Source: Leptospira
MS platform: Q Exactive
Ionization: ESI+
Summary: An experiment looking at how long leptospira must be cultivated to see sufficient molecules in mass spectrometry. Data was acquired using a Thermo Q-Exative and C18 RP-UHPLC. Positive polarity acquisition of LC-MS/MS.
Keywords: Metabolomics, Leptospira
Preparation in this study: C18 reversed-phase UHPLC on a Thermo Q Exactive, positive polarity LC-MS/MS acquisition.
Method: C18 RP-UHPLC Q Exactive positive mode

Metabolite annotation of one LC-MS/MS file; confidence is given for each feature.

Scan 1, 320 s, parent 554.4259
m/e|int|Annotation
55.0663|0.07|
57.0704|0.27|C4H9+
59.9153|0.05|
71.0859|0.28|C5H11+
73.0286|1.00|C3H5O2+
80.9481|0.30|
82.9453|0.06|
85.1013|0.28|C6H13+
89.0597|0.79|C4H9O2+
133.0860|0.56|C6H13O3+
159.8371|0.06|
221.1385|0.07|C10H21O5+
327.2017|0.38|C14H31O8+
Assignment: Likely formula C28H56O9 ([M+NH4]+, ion C28H60NO9+).
Possible structures for C28H56O9 [M+NH4]+ (probability): 0.25 CCCCCCCCCCCCCC(=O)OCCOCCOCCOCCOCCOCCOCCO; 0.75 not listed

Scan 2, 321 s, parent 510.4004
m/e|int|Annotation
57.0704|0.51|C4H9+
64.9779|0.08|
65.0883|0.06|
71.0858|0.45|C5H11+
73.0286|0.86|C3H5O2+
80.9482|0.48|
82.9449|0.13|
85.1013|0.38|C6H13+
89.0597|1.00|C4H9O2+
133.0859|0.68|C6H13O3+
143.1073|0.07|C8H15O2+
177.1127|0.31|C8H17O4+
202.7897|0.08|
283.1744|0.37|C12H27O7+
287.1194|0.08|
305.3253|0.08|
426.1878|0.10|
Assignment: Likely formula C26H52O8 ([M+NH4]+, ion C26H56NO8+). Class: Carboxylic acids and derivatives.
Possible structures for C26H52O8 [M+NH4]+ (probability): 0.05 CCCCCCCCCCCCCOCCOCCOCCOCCOCCOCCOC=O (in silico); 0.05 CCCCCCCCCCCCCC(=O)OCCOCCOCCOCCOCCOCCO; 0.90 not listed

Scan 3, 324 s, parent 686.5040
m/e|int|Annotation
57.0703|0.08|C4H9+
64.9777|0.08|
71.0858|0.12|C5H11+
73.0286|1.00|C3H5O2+
80.9480|0.12|
89.0595|0.52|C4H9O2+
95.9620|0.06|
122.0653|0.06|
133.0856|0.30|C6H13O3+
205.1077|0.09|C9H17O5+
599.3687|0.07|
603.2446|0.06|
671.3154|0.07|
Assignment: Likely formula C34H68O12 ([M+NH4]+, ion C34H72NO12+). Class: Carboxylic acids and derivatives.
Possible structures for C34H68O12 [M+NH4]+ (probability): 0.17 CCCCCCCCCCCCCOCCOCCOCCOCCOCCOCCOCCOCCOCCOCCC(=O)O; 0.12 CCCCCCCCCCCCCOCCOCCOCCOCCOCCOCCOCCOCCOCCOCCOC=O (in silico); 0.71 not listed

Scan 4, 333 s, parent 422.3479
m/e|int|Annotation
57.0704|0.28|C4H9+
71.0858|0.30|C5H11+
73.0287|0.73|C3H5O2+
80.9479|0.31|
82.9452|0.12|
85.1013|0.16|C6H13+
89.0598|1.00|
90.9765|0.10|
107.0702|0.12|C4H11O3+
133.0859|0.41|
151.0966|0.03|
177.1122|0.09|
184.8896|0.04|
195.1228|0.61|C8H19O5+
196.1274|0.04|
218.9208|0.04|
223.1185|0.12|C9H19O6+
377.3257|0.14|C21H45O5+ loss of CH3NO
Assignment: Likely formula C22H44O6 ([M+NH4]+, ion C22H48NO6+). Class: Carboxylic acids and derivatives.
Possible structures for C22H44O6 [M+NH4]+ (probability): 0.20 CCCCCCCCCCCCCOCCOCCOCCOCCOC=O (in silico); 0.80 not listed

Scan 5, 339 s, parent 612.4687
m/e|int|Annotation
57.0705|0.30|C4H9+
71.0859|0.30|C5H11+
73.0287|1.00|C3H5O2+
73.0652|0.08|C4H9O+
80.9481|0.13|
83.0856|0.06|C6H11+
85.1017|0.09|C6H13+
89.0597|0.85|C4H9O2+
101.8733|0.05|
121.1416|0.06|
133.0860|0.38|C6H13O3+
159.1722|0.05|
163.0142|0.06|
177.1119|0.21|C8H17O4+
204.8706|0.06|
513.1345|0.06|
Assignment: Likely formula C31H62O10 ([M+NH4]+, ion C31H66NO10+).

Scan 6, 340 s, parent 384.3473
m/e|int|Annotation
57.0703|0.21|C4H9+
69.0702|0.32|C5H9+
71.0860|0.19|C5H11+
80.9480|0.65|
81.0700|0.23|C6H9+
83.0857|0.38|C6H11+
95.0857|0.24|C7H11+
97.1012|0.42|C7H13+
109.1012|0.16|C8H13+
111.1169|0.17|C8H15+
114.0914|0.15|C6H12NO+
121.1013|0.18|C9H13+
128.1072|0.13|C7H14NO+
135.1165|0.15|C10H15+
303.3043|0.26|C22H39+ loss of CH7NO3
321.3157|0.19|C22H41O+ loss of CH5NO2
338.3417|1.00|C22H44NO+ loss of CH2O2
339.3456|0.23|
Assignment: Likely formula C23H45NO3 ([M+H]+, ion C23H46NO3+).

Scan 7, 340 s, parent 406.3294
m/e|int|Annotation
57.0705|0.04|C4H9+
64.9778|0.03|
71.0858|0.05|C5H11+
80.9481|0.17|
89.0599|0.19|
99.0073|0.03|C4H3O3+
107.9663|0.04|
184.8895|0.19|
279.1098|0.03|
360.3242|0.81|C22H43NNaO+ loss of CH2O2
361.3269|0.16|
365.1367|0.39|
366.1404|0.05|
406.3294|1.00|C23H45NNaO3+ (precursor)
Assignment: Likely formula C23H45NO3 ([M+Na]+, ion C23H45NNaO3+). Another ion of the same compound would help confirm this.

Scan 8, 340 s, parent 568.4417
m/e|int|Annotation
57.0704|0.34|C4H9+
71.0860|0.41|C5H11+
73.0287|1.00|C3H5O2+
74.8879|0.04|
76.8928|0.04|
80.9482|0.36|
82.9448|0.08|
85.1014|0.11|C6H13+
86.0275|0.05|
89.0598|0.97|C4H9O2+
90.9765|0.05|
97.1012|0.07|C7H13+
133.0857|0.59|C6H13O3+
141.9865|0.05|
184.8895|0.07|
282.2776|0.06|C18H36NO+
327.2019|0.07|C14H31O8+
448.5264|0.06|
Assignment: Likely formula C29H58O9 ([M+NH4]+, ion C29H62NO9+). Class: Carboxylic acids and derivatives.

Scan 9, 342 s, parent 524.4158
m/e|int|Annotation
57.0704|0.21|C4H9+
71.0859|0.21|C5H11+
73.0287|0.65|C3H5O2+
80.9480|0.23|
85.1013|0.17|C6H13+
86.9506|0.03|
89.0598|1.00|
133.0860|0.43|
177.1119|0.04|
184.8892|0.05|
258.7330|0.04|
283.1746|0.28|C12H27O7+
479.3918|0.06|C26H55O7+ loss of CH3NO
Assignment: Likely formula C27H54O8 ([M+NH4]+, ion C27H58NO8+). Class: Carboxylic acids and derivatives.
Possible structures for C27H54O8 [M+NH4]+ (probability): 0.14 CCCCCCCCCCCCCCOCCOCCOCCOCCOCCOCCOC=O (in silico); 0.86 not listed

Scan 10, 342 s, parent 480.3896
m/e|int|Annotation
57.0704|0.35|C4H9+
63.0593|0.04|
64.9778|0.03|
71.0857|0.21|C5H11+
73.0287|0.60|C3H5O2+
80.9480|0.45|
82.9452|0.14|
85.1011|0.19|C6H13+
89.0598|1.00|
90.9768|0.05|
133.0861|0.63|
177.1129|0.06|
184.8889|0.10|
195.9804|0.04|
227.1669|0.04|
239.1496|0.48|C10H23O6+
435.3678|0.15|C24H51O6+ loss of CH3NO
Assignment: Likely formula C25H50O7 ([M+NH4]+, ion C25H54NO7+). Class: Carboxylic acids and derivatives.
Possible structures for C25H50O7 [M+NH4]+ (probability): 0.11 CCCCCCCCCCCCCCOCCOCCOCCOCCOCCOC=O (in silico); 0.05 CCCCCCCCCCCCCOCCOCCOCCOCCOCCOC(C)=O; 0.84 not listed

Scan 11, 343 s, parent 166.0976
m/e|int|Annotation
59.0608|0.02|
80.9480|0.14|
83.0605|0.05|C4H7N2+ loss of C4H5NO
84.9598|0.06|
107.0604|0.03|
124.0870|1.00|C6H10N3+ loss of C2H2O
125.0710|0.10|C6H9N2O+ loss of C2H3N
125.0822|0.04|
125.0898|0.04|
148.0871|0.05|C8H10N3+ loss of H2O
149.0710|0.05|C8H9N2O+ loss of NH3
166.0976|0.34|C8H12N3O+ (precursor)
Assignment: Likely formula C8H11N3O ([M+H]+, ion C8H12N3O+).
Possible structures for C8H11N3O [M+H]+ (probability): 0.09 N-(2,5-dimethylpyrimidin-4-yl)acetamide, CC(=O)Nc1nc(C)ncc1C (in silico); 0.04 CC(=O)Nc1cnc(C)nc1C (in silico); 0.04 CC(=O)Nc1nc(C)cnc1C (in silico); 0.83 not listed

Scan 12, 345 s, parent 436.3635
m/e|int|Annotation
57.0704|0.33|C4H9+
71.0859|0.22|C5H11+
73.0287|0.84|C3H5O2+
80.9480|0.17|
82.9451|0.06|
85.1013|0.20|C6H13+
89.0598|1.00|
107.0706|0.05|C4H11O3+
133.0858|0.48|
151.0971|0.04|
177.1126|0.06|
184.8893|0.07|
195.1228|0.80|C8H19O5+
205.1078|0.04|
223.1182|0.07|C9H19O6+
242.8490|0.07|
387.2731|0.04|
391.3404|0.24|C22H47O5+ loss of CH3NO
Assignment: Likely formula C23H46O6 ([M+NH4]+, ion C23H50NO6+). Class: Carboxylic acids and derivatives.
Possible structures for C23H46O6 [M+NH4]+ (probability): 0.21 CCCCCCCCCCCCCCOCCOCCOCCOCCOC=O (in silico); 0.79 not listed

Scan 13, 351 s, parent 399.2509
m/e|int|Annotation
55.0548|0.23|C4H7+
57.0704|0.64|C4H9+
59.0497|0.08|C3H7O+
61.0732|0.04|
71.0857|0.08|C5H11+
80.9481|0.30|
82.9450|0.09|
83.0857|0.24|C6H11+
101.0962|0.26|C6H13O+
143.0106|0.10|C2H8O5P+
184.8889|0.27|
199.0732|1.00|C6H16O5P+
242.8473|0.06|
299.1609|0.28|C12H28O6P+
382.6819|0.06|
Assignment: [M+H]+ of C18H39O7P: Tri(butoxyethyl)phosphate, CCCCOCCOP(=O)(OCCOCCCC)OCCOCCCC, or an isomer much like it. Class: Organic phosphoric acids and derivatives.
Possible structures for C18H39O7P [M+H]+ (probability): 0.47 Tri(butoxyethyl)phosphate, CCCCOCCOP(=O)(OCCOCCCC)OCCOCCCC; 0.53 not listed

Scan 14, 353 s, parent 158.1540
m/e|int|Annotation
57.0703|0.07|C4H9+
64.9779|0.03|
66.0588|0.01|
71.0494|0.01|
72.0452|0.01|
88.1123|0.01|
90.9767|0.20|
97.0651|0.01|
100.1119|0.01|
102.0914|0.30|C5H12NO+ loss of C4H8
103.0948|0.01|
116.1069|0.01|
135.9815|0.02|
158.1540|1.00|C9H20NO+ (precursor)
Assignment: Likely formula C9H19NO ([M+H]+, ion C9H20NO+).
Possible structures for C9H19NO [M+H]+ (probability): 0.04 3-methyl-N-(2-methylpropyl)butanamide, CC(C)CNC(=O)CC(C)C; 0.04 N,N-dibutylformamide, CCCCN(C=O)CCCC; 0.04 N-(2-methylpropyl)pentanamide, CCCCC(=O)NCC(C)C; 0.88 not listed

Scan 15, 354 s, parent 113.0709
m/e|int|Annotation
56.0499|0.04|C3H6N+ loss of C2H3NO
59.0609|0.05|C2H7N2+ loss of C3H2O
69.0450|0.31|C3H5N2+ loss of C2H4O
70.0656|0.02|C4H8N+ loss of HNCO
71.0605|0.08|C3H7N2+ loss of C2H2O
72.0811|0.22|
72.9736|0.02|
83.0605|0.38|C4H7N2+ loss of CH2O
86.0600|0.02|C4H8NO+ loss of HCN
89.0020|0.08|
96.0807|0.07|
98.0073|0.05|
113.0709|1.00|C5H9N2O+ (precursor)
Assignment: Ion formula C5H9N2O+; adduct and structure open.
Possible structures for C5H8N2O [M+H]+ (probability): 0.14 OCCn1ccnc1; 0.86 not listed

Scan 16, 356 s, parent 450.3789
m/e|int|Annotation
57.0704|0.35|C4H9+
62.0077|0.06|
71.0859|0.35|C5H11+
73.0287|0.79|C3H5O2+
80.9479|0.37|
85.1013|0.32|C6H13+
89.0597|1.00|
133.0858|0.47|
177.1124|0.10|
195.1227|0.84|C8H19O5+
196.1262|0.07|
219.0055|0.08|
405.3566|0.10|C23H49O5+ loss of CH3NO
Assignment: Likely formula C24H48O6 ([M+NH4]+, ion C24H52NO6+). Class: Carboxylic acids and derivatives.
Possible structures for C24H48O6 [M+NH4]+ (probability): 0.20 CCCCCCCCCCCCCCCOCCOCCOCCOCCOC=O (in silico); 0.80 not listed
